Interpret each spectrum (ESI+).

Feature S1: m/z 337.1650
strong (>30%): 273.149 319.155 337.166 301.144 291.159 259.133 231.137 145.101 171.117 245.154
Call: Ion C18H25O6+, likely [M+H]+ of C18H24O6; structure open. Eluted at 6.0 min.
Peaks: m/z 337.166 C18H25O6+ (precursor); m/z 319.155 C18H23O5+ (loss of H2O); m/z 301.144 C18H21O4+ (loss of 2 H2O); m/z 291.159 C17H23O4+ (loss of CH2O2); m/z 273.149 C17H21O3+ (loss of CH2O2 + H2O); m/z 259.133 C16H19O3+ (loss of C2H6O3); m/z 245.154 C16H21O2+ (loss of C2H4O4); m/z 231.137 C15H19O2+; m/z 171.117 C13H15+; m/z 145.101 C11H13+

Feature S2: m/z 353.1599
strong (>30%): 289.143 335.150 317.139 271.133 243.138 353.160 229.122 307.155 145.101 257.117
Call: Ion C18H25O7+, likely [M+H]+ of C18H24O7; structure open. Eluted at 5.9 min.
Peaks: m/z 353.160 C18H25O7+ (precursor); m/z 335.150 C18H23O6+ (loss of H2O); m/z 317.139 C18H21O5+ (loss of 2 H2O); m/z 307.155 C17H23O5+ (loss of CH2O2); m/z 289.143 C17H21O4+ (loss of CH2O2 + H2O); m/z 271.133 C17H19O3+ (loss of CH6O4); m/z 257.117 C16H17O3+ (loss of C2H8O4); m/z 243.138 C16H19O2+; m/z 229.122 C15H17O2+; m/z 145.101 C11H13+

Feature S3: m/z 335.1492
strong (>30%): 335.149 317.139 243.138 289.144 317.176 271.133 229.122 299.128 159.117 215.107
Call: Ion formula C18H23O6+; adduct and structure open. Eluted at 6.1 min.
Peaks: m/z 335.149 C18H23O6+ (precursor); m/z 317.139 C18H21O5+ (loss of H2O); m/z 299.128 C18H19O4+ (loss of 2 H2O); m/z 289.144 C17H21O4+ (loss of CH2O2); m/z 271.133 C17H19O3+ (loss of CH2O2 + H2O); m/z 243.138 C16H19O2+ (loss of C2H4O4); m/z 229.122 C15H17O2+; m/z 215.107 C14H15O2+; m/z 159.117 C12H15+

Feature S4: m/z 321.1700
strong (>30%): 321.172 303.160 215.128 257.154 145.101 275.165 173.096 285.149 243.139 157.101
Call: Ion C18H25O5+, likely [M+H]+ of C18H24O5; structure open. Eluted at 6.1 min.
Peaks: m/z 321.172 C18H25O5+ (precursor); m/z 303.160 C18H23O4+ (loss of H2O); m/z 285.149 C18H21O3+ (loss of 2 H2O); m/z 275.165 C17H23O3+ (loss of CH2O2); m/z 257.154 C17H21O2+ (loss of CH2O2 + H2O); m/z 243.139 C16H19O2+ (loss of C2H6O3); m/z 215.128 C11H19O4+; m/z 173.096 C12H13O+; m/z 157.101 C12H13+; m/z 145.101 C11H13+

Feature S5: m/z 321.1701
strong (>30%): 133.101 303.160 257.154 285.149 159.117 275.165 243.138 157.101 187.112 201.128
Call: No annotation. Eluted at 5.9 min.

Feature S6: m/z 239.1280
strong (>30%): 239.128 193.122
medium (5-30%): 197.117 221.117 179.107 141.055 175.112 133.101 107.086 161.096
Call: Ion C13H19O4+, likely [M+H]+ of C13H18O4; structure open. Eluted at 6.0 min.
Peaks: m/z 239.128 C13H19O4+ (precursor); m/z 221.117 C13H17O3+ (loss of H2O); m/z 197.117 C11H17O3+ (loss of C2H2O); m/z 193.122 C12H17O2+ (loss of CH2O2); m/z 179.107 C11H15O2+ (loss of C2H4O2); m/z 175.112 C12H15O+ (loss of CH2O2 + H2O); m/z 161.096 C11H13O+ (loss of C2H6O3); m/z 141.055 C7H9O3+ (loss of C6H10O); m/z 133.101 C10H13+; m/z 107.086 C8H11+

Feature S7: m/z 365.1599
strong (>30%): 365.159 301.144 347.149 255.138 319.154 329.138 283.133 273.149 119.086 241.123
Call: Ion C19H25O7+, likely [M+H]+ of C19H24O7; structure open. Eluted at 6.0 min.
Peaks: m/z 365.159 C19H25O7+ (precursor); m/z 347.149 C19H23O6+ (loss of H2O); m/z 329.138 C19H21O5+ (loss of 2 H2O); m/z 319.154 C18H23O5+ (loss of CH2O2); m/z 301.144 C18H21O4+ (loss of CH2O2 + H2O); m/z 283.133 C18H19O3+ (loss of CH6O4); m/z 273.149 C17H21O3+ (loss of C2H4O4); m/z 255.138 C17H19O2+; m/z 241.123 C16H17O2+; m/z 119.086 C9H11+

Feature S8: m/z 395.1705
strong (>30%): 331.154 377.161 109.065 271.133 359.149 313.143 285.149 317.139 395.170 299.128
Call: Ion C20H27O8+, likely [M+H]+ of C20H26O8; structure open. Eluted at 6.0 min.
Peaks: m/z 395.170 C20H27O8+ (precursor); m/z 377.161 C20H25O7+ (loss of H2O); m/z 359.149 C20H23O6+ (loss of 2 H2O); m/z 331.154 C19H23O5+ (loss of CH2O2 + H2O); m/z 317.139 C18H21O5+ (loss of C2H6O3); m/z 313.143 C19H21O4+ (loss of CH6O4); m/z 299.128 C18H19O4+ (loss of C2H8O4); m/z 285.149 C18H21O3+; m/z 271.133 C17H19O3+; m/z 109.065 C7H9O+

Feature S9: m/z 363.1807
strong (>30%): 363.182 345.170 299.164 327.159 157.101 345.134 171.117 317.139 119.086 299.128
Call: Ion C20H27O6+, likely [M+H]+ of C20H26O6; structure open. Eluted at 6.0 min.
Peaks: m/z 363.182 C20H27O6+ (precursor); m/z 345.170 C20H25O5+ (loss of H2O); m/z 327.159 C20H23O4+ (loss of 2 H2O); m/z 317.139 C18H21O5+ (loss of C2H6O); m/z 299.164 C19H23O3+ (loss of CH2O2 + H2O); m/z 299.128 C18H19O4+ (loss of C2H8O2); m/z 171.117 C13H15+; m/z 157.101 C12H13+; m/z 119.086 C9H11+

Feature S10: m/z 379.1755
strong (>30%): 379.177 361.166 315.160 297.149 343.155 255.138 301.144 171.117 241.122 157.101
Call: Ion C20H27O7+, likely [M+H]+ of C20H26O7; structure open. Eluted at 6.0 min.
Peaks: m/z 379.177 C20H27O7+ (precursor); m/z 361.166 C20H25O6+ (loss of H2O); m/z 343.155 C20H23O5+ (loss of 2 H2O); m/z 315.160 C19H23O4+ (loss of CH2O2 + H2O); m/z 301.144 C18H21O4+ (loss of C2H6O3); m/z 297.149 C19H21O3+ (loss of CH6O4); m/z 255.138 C17H19O2+; m/z 241.122 C16H17O2+; m/z 171.117 C13H15+; m/z 157.101 C12H13+

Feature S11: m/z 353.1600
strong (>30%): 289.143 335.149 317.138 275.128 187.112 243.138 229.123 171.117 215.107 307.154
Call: Ion C18H25O7+, likely [M+H]+ of C18H24O7; structure open. Eluted at 6.0 min.
Peaks: m/z 335.149 C18H23O6+ (loss of H2O); m/z 317.138 C18H21O5+ (loss of 2 H2O); m/z 307.154 C17H23O5+ (loss of CH2O2); m/z 289.143 C17H21O4+ (loss of CH2O2 + H2O); m/z 275.128 C16H19O4+ (loss of C2H6O3); m/z 243.138 C16H19O2+; m/z 229.123 C15H17O2+; m/z 215.107 C14H15O2+; m/z 187.112 C13H15O+; m/z 171.117 C13H15+

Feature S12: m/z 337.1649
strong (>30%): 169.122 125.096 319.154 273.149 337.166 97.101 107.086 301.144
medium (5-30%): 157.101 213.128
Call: Ion formula C18H25O6+; adduct and structure open. Eluted at 5.9 min.
Peaks: m/z 337.166 C18H25O6+ (precursor); m/z 319.154 C18H23O5+ (loss of H2O); m/z 301.144 C18H21O4+ (loss of 2 H2O); m/z 273.149 C17H21O3+ (loss of CH2O2 + H2O); m/z 213.128 C15H17O+; m/z 169.122 C10H17O2+; m/z 157.101 C12H13+; m/z 125.096 C8H13O+; m/z 107.086 C8H11+; m/z 97.101 C7H13+

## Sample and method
Source given for the study: environmental samples
Instrument: Q Exactive
Material: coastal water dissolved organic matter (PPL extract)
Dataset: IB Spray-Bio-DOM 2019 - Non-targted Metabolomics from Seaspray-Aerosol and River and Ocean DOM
